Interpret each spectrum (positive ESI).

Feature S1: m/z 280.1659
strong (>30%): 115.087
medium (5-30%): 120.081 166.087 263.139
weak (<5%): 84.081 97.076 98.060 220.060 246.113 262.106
No annotation. Retention 1.4 min.

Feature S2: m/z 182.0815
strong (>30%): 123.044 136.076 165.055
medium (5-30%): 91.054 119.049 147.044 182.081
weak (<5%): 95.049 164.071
Tyrosine, C9H11NO3, [M+H]+, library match (level 2). SMILES NC(Cc1ccc(O)cc1)C(=O)O. Retention 1.3 min.
Peaks: 91.054 = C7H7+ (C2H5NO3 lost); 95.049 = C6H7O+ (C3H5NO2 lost); 119.049 = C8H7O+ (CH5NO2 lost); 123.044 = C7H7O2+ (C2H5NO lost); 136.076 = C8H10NO+ (CH2O2 lost); 147.044 = C9H7O2+ (H2O + NH3 lost); 165.055 = C9H9O3+ (NH3 lost); 182.081 = C9H12NO3+ precursor

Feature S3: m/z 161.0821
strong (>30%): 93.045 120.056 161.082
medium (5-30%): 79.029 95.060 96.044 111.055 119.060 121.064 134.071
Ion formula C8H9N4+; adduct and structure open. (p = 1.00). Retention 0.3 min.
Peaks: 79.029 = C4H3N2+ (C4H6N2 lost); 93.045 = C5H5N2+ (C3H4N2 lost); 95.060 = C5H7N2+ (C3H2N2 lost); 119.060 = C7H7N2+ (CH2N2 lost); 120.056 = C6H6N3+ (C2H3N lost); 121.064 = C6H7N3+•; 134.071 = C7H8N3+ (HCN lost); 161.082 = C8H9N4+ precursor

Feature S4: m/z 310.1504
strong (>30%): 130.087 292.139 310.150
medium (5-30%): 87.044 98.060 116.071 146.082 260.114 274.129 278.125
Ion formula C12H24NO8+; adduct and structure open. (p = 1.00). Retention 0.9 min.
Peaks: 87.044 = C4H7O2+; 98.060 = C5H8NO+; 116.071 = C5H10NO2+ (C7H14O6 lost); 130.087 = C6H12NO2+ (C6H12O6 lost); 146.082 = C6H12NO3+ (C6H12O5 lost); 260.114 = C11H18NO6+ (CH6O2 lost); 274.129 = C12H20NO6+ (2 H2O lost); 292.139 = C12H22NO7+ (H2O lost); 310.150 = C12H24NO8+ precursor

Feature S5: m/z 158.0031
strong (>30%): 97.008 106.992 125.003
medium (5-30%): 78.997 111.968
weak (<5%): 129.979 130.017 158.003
Unknown. Retention 0.7 min.

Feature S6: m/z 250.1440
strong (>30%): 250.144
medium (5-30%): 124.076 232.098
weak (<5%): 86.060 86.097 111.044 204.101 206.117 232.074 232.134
Ion formula C14H20NO3+; adduct and structure open. (p = 0.98). Retention 1.5 min.
Peaks: 86.060 = C4H8NO+ (C10H12O2 lost); 86.097 = C5H12N+ (C9H8O3 lost); 111.044 = C6H7O2+ (C8H13NO lost); 124.076 = C7H10NO+ (C7H10O2 lost); 204.101 = C12H14NO2+ (C2H6O lost); 206.117 = C12H16NO2+ (C2H4O lost); 232.134 = C14H18NO2+ (H2O lost); 250.144 = C14H20NO3+ precursor

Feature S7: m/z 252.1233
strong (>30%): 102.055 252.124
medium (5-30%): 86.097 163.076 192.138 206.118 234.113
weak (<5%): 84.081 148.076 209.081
C13H18NO4+; most likely C13H17NO4 as [M+H]+. No structure assigned. (p = 0.87). Retention 1.5 min.
Peaks: 84.081 = C5H10N+ (C8H8O4 lost); 86.097 = C5H12N+ (C8H6O4 lost); 102.055 = C4H8NO2+ (C9H10O2 lost); 148.076 = C9H10NO+ (C4H8O3 lost); 163.076 = C10H11O2+ (C3H7NO2 lost); 206.118 = C12H16NO2+ (CH2O2 lost); 209.081 = C11H13O4+ (C2H5N lost); 234.113 = C13H16NO3+ (H2O lost); 252.124 = C13H18NO4+ precursor

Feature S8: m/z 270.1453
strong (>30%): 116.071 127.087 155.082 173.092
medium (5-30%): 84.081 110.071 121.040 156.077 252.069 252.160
No annotation. Retention 1.3 min.

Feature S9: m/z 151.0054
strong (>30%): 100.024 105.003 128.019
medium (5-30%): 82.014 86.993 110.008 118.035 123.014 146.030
No confident match or formula. Retention 0.7 min.

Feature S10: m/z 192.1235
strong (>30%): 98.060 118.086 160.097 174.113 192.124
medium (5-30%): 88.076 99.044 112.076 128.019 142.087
C8H18NO4+; most likely C8H17NO4 as [M+H]+. No structure assigned. (p = 0.94). Retention 0.9 min.
Peaks: 88.076 = C4H10NO+ (C4H8O3 lost); 98.060 = C5H8NO+ (C3H10O3 lost); 99.044 = C5H7O2+ (C3H11NO2 lost); 112.076 = C6H10NO+ (C2H8O3 lost); 118.086 = C5H12NO2+ (C3H6O2 lost); 142.087 = C7H12NO2+ (CH6O2 lost); 160.097 = C7H14NO3+ (CH4O lost); 174.113 = C8H16NO3+ (H2O lost); 192.124 = C8H18NO4+ precursor

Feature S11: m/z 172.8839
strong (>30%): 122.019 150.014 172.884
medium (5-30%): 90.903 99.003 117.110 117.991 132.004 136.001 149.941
Not annotated. Retention 0.9 min.

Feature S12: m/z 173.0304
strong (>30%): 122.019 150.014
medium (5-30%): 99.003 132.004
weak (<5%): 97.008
Unknown. Retention 0.7 min.

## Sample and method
Source given for the study: environmental samples
Mass spectrometer: Q Exactive
Preparation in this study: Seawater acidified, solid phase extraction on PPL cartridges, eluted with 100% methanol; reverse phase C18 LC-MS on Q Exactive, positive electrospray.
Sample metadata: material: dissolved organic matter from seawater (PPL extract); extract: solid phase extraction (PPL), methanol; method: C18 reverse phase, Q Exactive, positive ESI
Dataset: Lab ETNP 2017 and 2018
Keywords: DOM, marine metabolomes
